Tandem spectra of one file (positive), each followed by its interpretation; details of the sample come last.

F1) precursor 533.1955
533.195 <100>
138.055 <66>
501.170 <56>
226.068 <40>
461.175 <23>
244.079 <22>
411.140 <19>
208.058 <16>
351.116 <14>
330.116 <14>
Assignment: C20H34N2NaO13+; most likely C20H34N2O13 as [M+Na]+. No structure assigned. It comes off at 3.9 min.
Chance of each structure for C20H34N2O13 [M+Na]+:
18% COC1OC(CO)C(OC2OC(CO)C(O)C(O)C2NC(C)=O)C(OC(C)C(=O)O)C1NC(C)=O (in silico)
82% something else
Peaks:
533.195 C20H34N2NaO13+ (precursor)
501.170 C19H30N2NaO12+ (CH4O lost)
461.175 C17H30N2NaO11+ (C3H4O2 lost)
411.140 C18H23N2O9+
330.116 C12H21NNaO8+
244.079 C8H15NNaO6+
226.068 C8H13NNaO5+
208.058 C8H11NNaO4+
138.055 C7H8NO2+

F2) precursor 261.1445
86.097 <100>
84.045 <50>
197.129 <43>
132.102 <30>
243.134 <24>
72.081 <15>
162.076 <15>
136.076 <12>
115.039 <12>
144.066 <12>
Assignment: C11H21N2O5+; most likely C11H20N2O5 as [M+H]+. No structure assigned. Likely class: Carboxylic acids and derivatives. It comes off at 3.9 min.
Chance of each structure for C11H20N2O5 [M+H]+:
19% Glu-Leu, CC(C)CC(NC(=O)C(N)CCC(=O)O)C(=O)O
10% glutamylisoleucine, CCC(C)C(NC(=O)C(N)CCC(=O)O)C(=O)O
71% something else
Peaks:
243.134 C11H19N2O4+ (H2O lost)
197.129 C10H17N2O2+ (CH2O2 + H2O lost)
162.076 C6H12NO4+ (C5H9NO lost)
144.066 C6H10NO3+
136.076 C8H10NO+
132.102 C6H14NO2+
115.039 C5H7O3+
86.097 C5H12N+
84.045 C4H6NO+
72.081 C4H10N+

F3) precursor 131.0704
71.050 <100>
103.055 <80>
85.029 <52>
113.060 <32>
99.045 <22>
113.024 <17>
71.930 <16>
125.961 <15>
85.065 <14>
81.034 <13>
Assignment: C6H11O3+; most likely C6H10O3 as [M+H]+. No structure assigned. It comes off at 3.9 min.
Peaks:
113.060 C6H9O2+ (H2O lost)
99.045 C5H7O2+ (CH4O lost)
85.065 C5H9O+ (CH2O2 lost)
85.029 C4H5O2+ (C2H6O lost)
81.034 C5H5O+ (CH6O2 lost)
71.050 C4H7O+ (C2H4O2 lost)

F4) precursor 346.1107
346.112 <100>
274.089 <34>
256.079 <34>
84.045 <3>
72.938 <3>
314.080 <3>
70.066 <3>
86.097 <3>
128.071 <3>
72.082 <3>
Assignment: C12H21NNaO9+; most likely C12H21NO9 as [M+Na]+. No structure assigned. It comes off at 4.0 min.
Peaks:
346.112 C12H21NNaO9+ (precursor)
274.089 C9H17NNaO7+ (C3H4O2 lost)
256.079 C9H15NNaO6+ (C3H6O3 lost)
128.071 C6H10NO2+
86.097 C5H12N+
84.045 C4H6NO+
72.082 C4H10N+
70.066 C4H8N+

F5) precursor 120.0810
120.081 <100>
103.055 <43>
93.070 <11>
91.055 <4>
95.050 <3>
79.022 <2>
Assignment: Composition C8H10N+; not identified further. It comes off at 4.0 min.
Peaks:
120.081 C8H10N+ (precursor)
103.055 C8H7+ (NH3 lost)
93.070 C7H9+ (HCN lost)
91.055 C7H7+ (CH3N lost)

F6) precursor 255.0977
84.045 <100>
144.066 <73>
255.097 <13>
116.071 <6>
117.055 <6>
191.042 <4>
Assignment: Ion formula probably C11H15N2O5+. It comes off at 4.0 min.
Peaks:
255.097 C11H15N2O5+ (precursor)
144.066 C6H10NO3+
117.055 C5H9O3+
116.071 C5H10NO2+
84.045 C4H6NO+

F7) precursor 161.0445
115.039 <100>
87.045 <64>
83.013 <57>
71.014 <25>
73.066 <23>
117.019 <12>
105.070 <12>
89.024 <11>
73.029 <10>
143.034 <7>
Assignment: C6H9O5+; most likely C6H8O5 as [M+H]+. No structure assigned. It comes off at 4.0 min.
Peaks:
143.034 C6H7O4+ (H2O lost)
117.019 C4H5O4+ (C2H4O lost)
115.039 C5H7O3+ (CH2O2 lost)
89.024 C3H5O3+ (C3H4O2 lost)
87.045 C4H7O2+ (C2H2O3 lost)
83.013 C4H3O2+ (C2H6O3 lost)
73.066 C4H9O+ (C2O4 lost)
73.029 C3H5O2+ (C3H4O3 lost)
71.014 C3H3O2+ (C3H6O3 lost)

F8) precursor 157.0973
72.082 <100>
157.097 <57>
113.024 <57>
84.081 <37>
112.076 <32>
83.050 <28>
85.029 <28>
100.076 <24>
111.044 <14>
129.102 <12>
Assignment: C7H13N2O2+; most likely C7H12N2O2 as [M+H]+. No structure assigned. It comes off at 4.0 min.
Chance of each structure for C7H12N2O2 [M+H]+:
10% CC(C)C1NC(=O)CNC1=O
3% 3-propylpiperazine-2,5-dione, CCCC1NC(=O)CNC1=O
87% something else
Peaks:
157.097 C7H13N2O2+ (precursor)
129.102 C6H13N2O+ (CO lost)
112.076 C6H10NO+ (CH3NO lost)
111.044 C6H7O2+ (CH6N2 lost)
100.076 C5H10NO+ (C2H3NO lost)
85.029 C4H5O2+ (C3H8N2 lost)
84.081 C5H10N+ (C2H3NO2 lost)
83.050 C5H7O+ (C2H6N2O lost)
72.082 C4H10N+ (C3H3NO2 lost)

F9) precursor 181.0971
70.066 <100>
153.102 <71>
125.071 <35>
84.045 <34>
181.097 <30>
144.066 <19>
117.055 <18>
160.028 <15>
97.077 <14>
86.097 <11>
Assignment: Composition C9H13N2O2+; not identified further. It comes off at 4.1 min.
Chance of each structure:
12% O=C1NC(CCO)C(=O)N2CCCC12 as [M+H-H2O]+
10% CC=C1NC(=O)C2CCCN2C1=O as [M+H]+
78% something else
Peaks:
181.097 C9H13N2O2+ (precursor)
153.102 C8H13N2O+ (CO lost)
125.071 C6H9N2O+ (C3H4O lost)
97.077 C5H9N2+ (C4H4O2 lost)
84.045 C4H6NO+ (C5H7NO lost)
70.066 C4H8N+

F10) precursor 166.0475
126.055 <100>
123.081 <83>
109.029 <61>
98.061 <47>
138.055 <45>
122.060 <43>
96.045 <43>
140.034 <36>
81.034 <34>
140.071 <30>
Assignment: Composition C6H9NNaO3+; not identified further. Another ion of the same compound would help confirm this. It comes off at 4.1 min.
Peaks:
126.055 C6H8NO2+ (HNaO lost)
109.029 C6H5O2+ (H4NNaO lost)
98.061 C5H8NO+ (CHNaO2 lost)
96.045 C5H6NO+ (CH3NaO2 lost)
81.034 C5H5O+ (CH4NNaO2 lost)

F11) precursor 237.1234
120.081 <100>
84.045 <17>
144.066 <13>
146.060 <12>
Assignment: C12H17N2O3+; most likely C12H16N2O3 as [M+H]+. No structure assigned. It comes off at 4.1 min.
Chance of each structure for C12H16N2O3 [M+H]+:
14% 2-(ethylcarbamoylamino)-3-phenylpropanoic acid, CCNC(=O)NC(Cc1ccccc1)C(=O)O
11% Ala-phe, CC(N)C(=O)NC(Cc1ccccc1)C(=O)O
5% beta-Ala-Phe, NCCC(=O)NC(Cc1ccccc1)C(=O)O
70% something else
Peaks:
146.060 C9H8NO+ (C3H9NO2 lost)
144.066 C6H10NO3+ (C6H7N lost)
120.081 C8H10N+
84.045 C4H6NO+

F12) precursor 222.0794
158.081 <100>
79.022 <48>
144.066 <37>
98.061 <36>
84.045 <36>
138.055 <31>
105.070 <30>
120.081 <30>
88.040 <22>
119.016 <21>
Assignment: C8H16NO4S+; most likely C8H15NO4S as [M+H]+. No structure assigned. It comes off at 4.1 min.
Peaks:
158.081 C7H12NO3+ (CH4OS lost)
144.066 C6H10NO3+ (C2H6OS lost)
138.055 C7H8NO2+ (CH8O2S lost)
120.081 C8H10N+
119.016 C4H7O2S+
105.070 C8H9+
98.061 C5H8NO+
88.040 C3H6NO2+
84.045 C4H6NO+
79.022 C2H7OS+

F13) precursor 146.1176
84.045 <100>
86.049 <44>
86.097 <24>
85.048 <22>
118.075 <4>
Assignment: Composition C7H16NO2+; not identified further. Likely class: Carboxylic acids and derivatives. It comes off at 4.2 min.
Peaks:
86.097 C5H12N+ (C2H4O2 lost)
84.045 C4H6NO+ (C3H10O lost)

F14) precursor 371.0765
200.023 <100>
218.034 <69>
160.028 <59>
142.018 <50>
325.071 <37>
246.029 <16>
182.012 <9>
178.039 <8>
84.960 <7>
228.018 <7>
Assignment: Unknown. It comes off at 4.2 min.

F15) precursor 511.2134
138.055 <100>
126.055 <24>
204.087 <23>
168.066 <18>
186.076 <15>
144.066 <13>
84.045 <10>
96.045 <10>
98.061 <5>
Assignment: Composition C20H35N2O13+; not identified further. It comes off at 4.2 min.
Peaks:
204.087 C8H14NO5+
186.076 C8H12NO4+
168.066 C8H10NO3+
144.066 C6H10NO3+
138.055 C7H8NO2+
126.055 C6H8NO2+
98.061 C5H8NO+
96.045 C5H6NO+
84.045 C4H6NO+

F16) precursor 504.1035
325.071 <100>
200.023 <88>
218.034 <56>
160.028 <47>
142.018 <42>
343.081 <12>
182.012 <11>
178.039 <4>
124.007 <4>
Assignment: No annotation. It comes off at 4.2 min.

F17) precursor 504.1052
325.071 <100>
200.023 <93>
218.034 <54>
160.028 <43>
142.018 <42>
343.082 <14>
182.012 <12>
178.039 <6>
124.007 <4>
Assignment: No annotation. It comes off at 4.2 min.

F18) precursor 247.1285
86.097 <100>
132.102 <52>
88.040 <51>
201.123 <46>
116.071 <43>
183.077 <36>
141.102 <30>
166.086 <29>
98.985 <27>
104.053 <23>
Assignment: Level 3: C10H18N2O5 | [M+H]+ | aspartylleucine or isomer | CC(C)CC(NC(=O)C(N)CC(=O)O)C(=O)O. It comes off at 4.3 min.
Peaks:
201.123 C9H17N2O3+ (CH2O2 lost)
166.086 C9H12NO2+ (CH7NO3 lost)
141.102 C7H13N2O+
132.102 C6H14NO2+
116.071 C5H10NO2+
88.040 C3H6NO2+
86.097 C5H12N+

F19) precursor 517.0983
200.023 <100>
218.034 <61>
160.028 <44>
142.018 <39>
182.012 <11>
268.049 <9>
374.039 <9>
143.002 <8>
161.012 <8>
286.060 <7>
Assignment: Unknown. It comes off at 4.3 min.

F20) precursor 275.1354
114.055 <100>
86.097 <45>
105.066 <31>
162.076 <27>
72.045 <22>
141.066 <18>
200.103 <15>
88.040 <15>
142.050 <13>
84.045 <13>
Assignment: C10H19N4O5+; most likely C10H18N4O5 as [M+H]+. No structure assigned. It comes off at 4.3 min.
Peaks:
200.103 C8H14N3O3+ (C2H5NO2 lost)
162.076 C6H12NO4+
142.050 C6H8NO3+
141.066 C6H9N2O2+
114.055 C5H8NO2+
105.066 C3H9N2O2+
88.040 C3H6NO2+
86.097 C5H12N+
84.045 C4H6NO+
72.045 C3H6NO+

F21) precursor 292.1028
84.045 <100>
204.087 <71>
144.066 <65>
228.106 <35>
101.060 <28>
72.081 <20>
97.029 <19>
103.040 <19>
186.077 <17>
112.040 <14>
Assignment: Composition C11H18NO8+; not identified further. It comes off at 4.4 min.
Peaks:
204.087 C8H14NO5+ (C3H4O3 lost)
186.077 C8H12NO4+
144.066 C6H10NO3+
112.040 C5H6NO2+
103.040 C4H7O3+
101.060 C5H9O2+
97.029 C5H5O2+
84.045 C4H6NO+
72.081 C4H10N+

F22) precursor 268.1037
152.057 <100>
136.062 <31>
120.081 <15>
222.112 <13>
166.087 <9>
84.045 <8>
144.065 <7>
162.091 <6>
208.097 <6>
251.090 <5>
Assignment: C10H14N5O4+; most likely C10H13N5O4 as [M+H]+. No structure assigned. It comes off at 4.4 min.
Peaks:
152.057 C5H6N5O+
144.065 C6H10NO3+
136.062 C5H6N5+
120.081 C8H10N+
84.045 C4H6NO+

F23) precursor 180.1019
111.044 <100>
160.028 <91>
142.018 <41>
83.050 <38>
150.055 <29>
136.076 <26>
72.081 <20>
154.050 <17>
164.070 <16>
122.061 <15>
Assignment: Composition C10H14NO2+; not identified further. It comes off at 4.4 min.
Peaks:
164.070 C9H10NO2+ (CH4 lost)
150.055 C8H8NO2+ (C2H6 lost)
136.076 C8H10NO+ (C2H4O lost)
122.061 C7H8NO+ (C3H6O lost)
111.044 C6H7O2+ (C4H7N lost)
83.050 C5H7O+ (C5H7NO lost)
72.081 C4H10N+

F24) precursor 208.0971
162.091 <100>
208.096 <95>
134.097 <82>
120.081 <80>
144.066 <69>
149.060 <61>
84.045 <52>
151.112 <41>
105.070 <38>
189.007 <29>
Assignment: C11H14NO3+; most likely C11H13NO3 as [M+H]+. No structure assigned. It comes off at 4.5 min.
Chance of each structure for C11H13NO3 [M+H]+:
44% N-acetylphenylalanine, CC(=O)NC(Cc1ccccc1)C(=O)O
56% something else
Peaks:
208.096 C11H14NO3+ (precursor)
162.091 C10H12NO+ (CH2O2 lost)
149.060 C9H9O2+ (C2H5NO lost)
144.066 C6H10NO3+ (C5H4 lost)
134.097 C9H12N+ (C2H2O3 lost)
120.081 C8H10N+ (C3H4O3 lost)
105.070 C8H9+
84.045 C4H6NO+

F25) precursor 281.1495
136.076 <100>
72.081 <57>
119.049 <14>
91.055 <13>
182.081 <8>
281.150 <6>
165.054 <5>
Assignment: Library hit: Tyrosyl-Valine; C14H20N2O4; [M+H]+; CC(C)C(NC(=O)C(N)Cc1ccc(O)cc1)C(=O)O. It comes off at 4.5 min.
Peaks:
281.150 C14H21N2O4+ (precursor)
182.081 C9H12NO3+ (C5H9NO lost)
165.054 C9H9O3+
136.076 C8H10NO+ tyrosine immonium
119.049 C8H7O+
91.055 C7H7+ benzyl/tropylium
72.081 C4H10N+ valine immonium

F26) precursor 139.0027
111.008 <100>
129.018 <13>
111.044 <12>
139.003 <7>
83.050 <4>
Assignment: Composition C6H3O4+; not identified further. May be an in-source fragment. It comes off at 4.5 min.
Peaks:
139.003 C6H3O4+ (precursor)
111.008 C5H3O3+ (CO lost)

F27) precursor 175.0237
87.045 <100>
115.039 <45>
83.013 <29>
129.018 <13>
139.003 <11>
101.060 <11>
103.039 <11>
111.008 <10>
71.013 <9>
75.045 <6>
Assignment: Composition C6H7O6+; not identified further. It comes off at 4.5 min.
Peaks:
129.018 C5H5O4+ (CH2O2 lost)
111.008 C5H3O3+ (CH2O2 + H2O lost)
103.039 C4H7O3+ (C2O3 lost)
87.045 C4H7O2+ (C2O4 lost)
83.013 C4H3O2+ (C2H4O4 lost)
75.045 C3H7O2+ (C3O4 lost)
71.013 C3H3O2+

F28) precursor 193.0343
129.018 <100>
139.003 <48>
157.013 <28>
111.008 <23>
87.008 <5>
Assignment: [M+H]+ of Citric acid (C6H8O7); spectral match. O=C(O)CC(O)(CC(=O)O)C(=O)O Regioisomers cannot be ruled out by MS2. It comes off at 4.5 min.
Peaks:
157.013 C6H5O5+ (2 H2O lost)
129.018 C5H5O4+ (CH2O2 + H2O lost)
111.008 C5H3O3+ (CH6O4 lost)
87.008 C3H3O3+

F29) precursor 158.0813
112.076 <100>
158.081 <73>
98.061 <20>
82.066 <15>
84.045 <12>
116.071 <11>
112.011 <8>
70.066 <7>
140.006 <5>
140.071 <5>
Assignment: Level 3: related to the [M+H]+ ion of 5-hydroxyectoine, CC1=NC(C(=O)O)C(O)CN1, with +CH -N (-0.9952 Da). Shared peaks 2, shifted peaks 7. So [M+H]+ of C7H11NO3. Treat the relationship as a lead only. It comes off at 4.5 min.
Peaks:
158.081 C7H12NO3+ (precursor)
140.071 C7H10NO2+ (H2O lost)
116.071 C5H10NO2+ (C2H2O lost)
112.076 C6H10NO+ (CH2O2 lost)
98.061 C5H8NO+ (C2H4O2 lost)
84.045 C4H6NO+ (C3H6O2 lost)
82.066 C5H8N+ (C2H4O3 lost)

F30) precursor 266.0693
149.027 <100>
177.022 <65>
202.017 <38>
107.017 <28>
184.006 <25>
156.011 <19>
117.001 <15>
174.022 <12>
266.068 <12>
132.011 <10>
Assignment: C9H16NO6S+; most likely C9H15NO6S as [M+H]+. No structure assigned. Likely class: Carboxylic acids and derivatives. It comes off at 4.6 min.
Peaks:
266.068 C9H16NO6S+ (precursor)
202.017 C7H8NO4S+ (C2H8O2 lost)
184.006 C7H6NO3S+ (C2H10O3 lost)
177.022 C6H9O4S+ (C3H7NO2 lost)
174.022 C6H8NO3S+ (C3H8O3 lost)
156.011 C6H6NO2S+
149.027 C5H9O3S+
132.011 C4H6NO2S+
117.001 C4H5O2S+
107.017 C3H7O2S+

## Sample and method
Species named by the depositors: Streptomyces
Acquired on: Q Exactive
Study design: Streptomyces species, including clavulanic acid producers, were grown on solid media and extracted with methanol (M) or PBS. Extracts were compared by untargeted LC-MS/MS to link metabolites to biosynthetic gene clusters. Runs include overexpression and knockout strains versus wild type, several media, environmental samples, media controls and blanks.
Genotype: wild type
Extract: methanol
Data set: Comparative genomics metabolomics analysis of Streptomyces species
